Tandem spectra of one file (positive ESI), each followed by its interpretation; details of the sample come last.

add_spectrum(SpectrumId=1, Z="1+", PrecMz=578.2850, masses=[56.0501, 70.0657, 74.0607, 120.0478, 130.0864, 155.0812, 167.0812, 175.1079, 181.0974, 185.0920, 203.1022, 229.1546, 267.1344, 268.1285, 312.1897, 332.1263, 358.1795, 376.1898], heights=[100, 35, 11, 14, 4, 3, 3, 3, 4, 8, 3, 29, 3, 4, 6, 3, 3, 5], annotation=["C3H6N+", "C4H8N+", "C3H8NO+", "C4H10NOS+", "", "", "", "", "", "C8H13N2O3+", "", "C11H21N2O3+", "", "", "", "", "", "C16H30N3O5S+"])
Result: Likely formula C24H43N5O9S ([M+H]+, ion C24H44N5O9S+). Class: Polypeptides. Confidence 0.99. Eluted at 0.7 min.
Ranked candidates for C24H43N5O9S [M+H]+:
- CC(C)CC(NC(=O)C1CCCN1C(=O)C(CCS(C)=O)NC(=O)C(NC(=O)C(N)C(C)O)C(C)O)C(=O)O (in silico): 0.10
- CCC(C)C(NC(=O)C1CCCN1C(=O)C(CCS(C)=O)NC(=O)C(NC(=O)C(N)C(C)O)C(C)O)C(=O)O (in silico): 0.03
- not listed: 0.87

add_spectrum(SpectrumId=2, Z="1+", PrecMz=477.2372, masses=[56.0501, 69.0341, 70.0657, 74.0605, 101.0713, 113.0712, 124.0393, 150.0549, 151.0627, 157.0970, 168.0653, 183.1488, 185.0920, 188.0376, 205.0644, 214.0530, 229.1543, 249.0900], heights=[6, 34, 100, 24, 4, 4, 10, 42, 44, 23, 18, 4, 4, 3, 3, 38, 96, 17], annotation=["C3H6N+", "C4H5O+", "C4H8N+", "C3H8NO+", "C4H9N2O+", "C5H9N2O+", "C6H6NO2+", "C8H8NO2+", "C8H9NO2+•", "C7H13N2O2+", "C8H10NO3+", "", "", "", "", "C9H12NO3S+", "C11H21N2O3+", ""])
Result: Composition C20H37N4O7S+; not identified further. Class: Polypeptides. Confidence 0.97. Eluted at 0.6 min.

add_spectrum(SpectrumId=3, Z="1+", PrecMz=508.2514, masses=[83.0607, 86.0969, 93.0452, 110.0715, 138.0663, 156.0765, 166.0614, 181.1091, 209.1030, 223.1548, 227.1137, 391.2080, 419.2030, 437.2139, 490.2450, 508.2510], heights=[2, 21, 1, 100, 3, 3, 2, 2, 6, 1, 22, 14, 9, 3, 1, 18], annotation=["", "C5H12N+", "", "C5H8N3+", "", "", "", "", "", "", "", "", "C19H27N6O5+ (loss of C3H7NO2)", "", "", "precursor"])
Result: Likely formula C22H33N7O7 ([M+H]+, ion C22H34N7O7+). Class: Polypeptides. Confidence 0.96. Eluted at 0.7 min.
Ranked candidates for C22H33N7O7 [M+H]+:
- CCC(C)C(NC(=O)CNC(=O)C1CCC(=O)N1)C(=O)NC(Cc1cnc[nH]1)C(=O)NC(C)C(=O)O (in silico): 0.21
- not listed: 0.79

add_spectrum(SpectrumId=4, Z="1+", PrecMz=155.0814, masses=[55.9350, 70.0656, 71.0610, 80.9454, 84.0449, 99.0556, 110.0601, 113.0712, 116.9663, 127.0504, 127.0866, 128.9506, 130.9818, 131.9522, 131.9819, 144.9973, 146.9612, 155.0813], heights=[4, 3, 3, 3, 9, 28, 5, 5, 10, 6, 39, 3, 11, 3, 10, 6, 3, 100], annotation=["", "C4H8N+ (loss of C3H3NO2)", "C3H7N2+ (loss of C4H4O2)", "", "C4H6NO+ (loss of C3H5NO)", "C4H7N2O+ (loss of C3H4O)", "C6H8NO+ (loss of CH3NO)", "C5H9N2O+ (loss of C2H2O)", "", "C5H7N2O2+ (loss of C2H4)", "C6H11N2O+ (loss of CO)", "", "", "", "", "", "", "precursor"])
Result: Composition C7H11N2O2+; not identified further. May be an in-source fragment. Confidence 0.99. Eluted at 0.7 min.

add_spectrum(SpectrumId=5, Z="1+", PrecMz=170.0599, masses=[70.0657, 85.0399, 92.0498, 93.0575, 107.0492, 113.0344, 114.1112, 115.0544, 132.9783, 142.0650, 146.0544, 146.9936, 152.0702, 160.0759, 168.0491, 170.0599], heights=[1, 1, 3, 3, 1, 1, 1, 13, 3, 21, 1, 6, 2, 1, 1, 100], annotation=["", "", "", "", "", "", "", "C9H7+ (loss of C2HNO)", "", "C10H8N+ (loss of CO)", "", "", "", "", "", "precursor"])
Result: Composition C11H8NO+; not identified further. Confidence 1.00. Eluted at 0.6 min.
Ranked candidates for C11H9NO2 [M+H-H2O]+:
- 3-amino-2-naphthoic acid, Nc1cc2ccccc2cc1C(=O)O: 0.50
- Indoleacrylic acid, O=C(O)C=Cc1c[nH]c2ccccc12: 0.15
- not listed: 0.35

add_spectrum(SpectrumId=6, Z="1+", PrecMz=486.2918, masses=[51.9710, 70.0657, 72.0813, 86.0969, 117.9979, 151.8422, 169.1332, 177.0866, 183.1491, 197.1281, 202.0522, 211.1445, 254.7716, 268.1639, 272.1587, 387.2249, 486.2924], heights=[4, 100, 16, 33, 5, 5, 22, 5, 47, 31, 5, 25, 5, 9, 5, 22, 9], annotation=["", "C4H8N+", "C4H10N+", "C5H12N+", "", "", "C9H17N2O+", "C6H13N2O4+", "C10H19N2O+", "C10H17N2O2+", "", "C11H19N2O2+", "", "", "", "C17H31N4O6+ (loss of C5H9NO)", "precursor"])
Result: Likely formula C22H39N5O7 ([M+H]+, ion C22H40N5O7+). Class: Polypeptides. Confidence 0.99. Eluted at 0.7 min.
Ranked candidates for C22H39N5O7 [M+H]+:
- CC(C)CC(NC(=O)C1CCCN1C(=O)C(N)C(C)C)C(=O)NCC(=O)NC(C(=O)O)C(C)O (in silico): 0.12
- not listed: 0.88

add_spectrum(SpectrumId=7, Z="1+", PrecMz=211.1075, masses=[57.0706, 69.0704, 70.0657, 72.0812, 73.0402, 84.0448, 84.0812, 85.0401, 86.0968, 96.0812, 113.0348, 113.1075, 124.0758, 141.1022, 144.9606, 155.1180, 169.0970, 211.1076], heights=[1, 7, 5, 2, 6, 1, 3, 37, 9, 9, 25, 42, 2, 100, 1, 1, 27, 15], annotation=["", "C5H9+", "C4H8N+", "", "C2H5N2O+", "", "", "C3H5N2O+", "C5H12N+", "C6H10N+", "C4H5N2O2+ (loss of C6H10O)", "C6H13N2+ (loss of C4H2O3)", "", "C7H13N2O+ (loss of C3H2O2)", "", "", "C8H13N2O2+ (loss of C2H2O)", "precursor"])
Result: Composition C10H15N2O3+; not identified further. Class: Carboxylic acids and derivatives. Confidence 0.94. Eluted at 0.6 min.
Ranked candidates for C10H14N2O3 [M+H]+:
- 1-acetyl-3-(2-methylpropylidene)piperazine-2,5-dione, CC(=O)N1CC(=O)NC(=CC(C)C)C1=O: 0.16
- not listed: 0.84

add_spectrum(SpectrumId=8, Z="1+", PrecMz=265.1543, masses=[56.0501, 57.0341, 58.0658, 70.0658, 74.0606, 84.0447, 86.0968, 101.0714, 110.0716, 120.0809, 146.0591, 160.1124, 166.0861, 203.1190, 219.1146, 219.1414, 221.1282, 222.1230], heights=[17, 2, 5, 6, 100, 5, 2, 2, 6, 47, 2, 2, 38, 2, 7, 5, 5, 2], annotation=["C3H6N+", "", "C3H8N+", "C4H8N+", "C3H8NO+", "C4H6NO+", "", "", "", "C8H10N+", "", "", "C9H12NO2+ (loss of C5H9NO)", "", "", "", "C12H17N2O2+ (loss of C2H4O)", ""])
Result: Composition C14H21N2O3+; not identified further. Confidence 0.97. Eluted at 0.5 min.

add_spectrum(SpectrumId=9, Z="1+", PrecMz=350.2045, masses=[56.0502, 70.0657, 74.0970, 86.0968, 120.0804, 138.0524, 140.0685, 154.0842, 164.0688, 173.1280, 253.1521, 304.0760, 308.0712, 322.0883, 333.0570, 350.2051], heights=[5, 5, 4, 13, 3, 62, 6, 5, 5, 4, 70, 5, 3, 10, 4, 100], annotation=["C3H6N+", "C4H8N+", "C4H12N+", "C5H12N+", "C8H10N+", "C5H9NNaO2+", "C5H11NNaO2+", "C6H13NNaO2+", "C7H11NNaO2+", "C8H17N2O2+", "C11H22N2NaO3+ (loss of C5H7NO)", "", "", "", "", "precursor"])
Result: Likely formula C16H29N3O4 ([M+Na]+, ion C16H29N3NaO4+). Class: Carboxylic acids and derivatives. Confidence 0.99. Eluted at 0.7 min.
Ranked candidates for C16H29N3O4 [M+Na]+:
- Ile-Val-Pro, CCC(C)C(N)C(=O)NC(C(=O)N1CCCC1C(=O)O)C(C)C: 0.06
- Val-Leu-Pro, CC(C)CC(NC(=O)C(N)C(C)C)C(=O)N1CCCC1C(=O)O: 0.05
- Leu-Val-Pro, CC(C)CC(N)C(=O)NC(C(=O)N1CCCC1C(=O)O)C(C)C: 0.03
- not listed: 0.86

add_spectrum(SpectrumId=10, Z="1+", PrecMz=409.1865, masses=[70.0654, 110.0712, 120.0806, 144.0801, 146.0595, 159.0922, 188.0702, 192.1114, 205.0972, 316.7302], heights=[9, 6, 6, 6, 26, 7, 100, 4, 14, 4], annotation=["C4H8N+", "C5H8N3+", "C8H10N+", "C10H10N+", "C9H8NO+", "C10H11N2+", "C11H10NO2+", "", "C11H13N2O2+", ""])
Result: Composition C22H25N4O4+; not identified further. Class: Indoles and derivatives. Confidence 0.99. Eluted at 0.6 min.
Ranked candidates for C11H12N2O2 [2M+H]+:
- Tryptophan, NC(Cc1c[nH]c2ccccc12)C(=O)O: 0.30
- not listed: 0.70

add_spectrum(SpectrumId=11, Z="1+", PrecMz=491.2166, masses=[56.0501, 70.0657, 72.0814, 86.0965, 101.0233, 136.0401, 146.8713, 154.0496, 164.0344, 171.0761, 181.0606, 182.0446, 183.1484, 185.1645, 229.1544, 246.0428, 263.0687, 279.1334], heights=[5, 100, 2, 5, 5, 2, 2, 4, 2, 10, 3, 43, 4, 3, 66, 6, 6, 14], annotation=["C3H6N+", "C4H8N+", "", "C5H12N+", "C4H5O3+", "", "", "", "", "C7H11N2O3+", "", "C8H8NO4+", "", "", "C11H21N2O3+", "C9H12NO5S+", "", "C14H19N2O4+"])
Result: Likely formula C20H34N4O8S ([M+H]+, ion C20H35N4O8S+). Confidence 0.99. Eluted at 0.7 min.

add_spectrum(SpectrumId=12, Z="1+", PrecMz=389.2388, masses=[70.0656, 72.0813, 86.0969, 120.0659, 129.1022, 143.1176, 143.9927, 157.0966, 164.0916, 164.1063, 171.1125, 219.1345, 225.1588, 258.1451, 379.1450], heights=[8, 100, 46, 7, 16, 5, 5, 6, 4, 4, 19, 6, 4, 6, 4], annotation=["C4H8N+", "C4H10N+", "C5H12N+", "C4H10NO3+", "C6H13N2O+", "C7H15N2O+", "C4H2NO5+", "C7H13N2O2+", "", "C10H14NO+", "C8H15N2O2+", "C9H19N2O4+", "", "C11H20N3O4+", ""])
Result: Likely formula C17H32N4O6 ([M+H]+, ion C17H33N4O6+). Confidence 0.99. Eluted at 0.6 min.
Ranked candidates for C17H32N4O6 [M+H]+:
- CCC(C)C(N)C(=O)NCC(=O)NC(C(=O)NC(C(=O)O)C(C)O)C(C)C (in silico): 0.08
- CC(C)CC(N)C(=O)NCC(=O)NC(C(=O)NC(C(=O)O)C(C)O)C(C)C (in silico): 0.06
- not listed: 0.86

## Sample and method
Organisms in the study include: Botrytis cinerea, Bacillus subtilis
MS platform: Q Exactive HF
Method: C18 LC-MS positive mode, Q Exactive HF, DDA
Title: Botrytis-Bacillus - Interaction
Keywords: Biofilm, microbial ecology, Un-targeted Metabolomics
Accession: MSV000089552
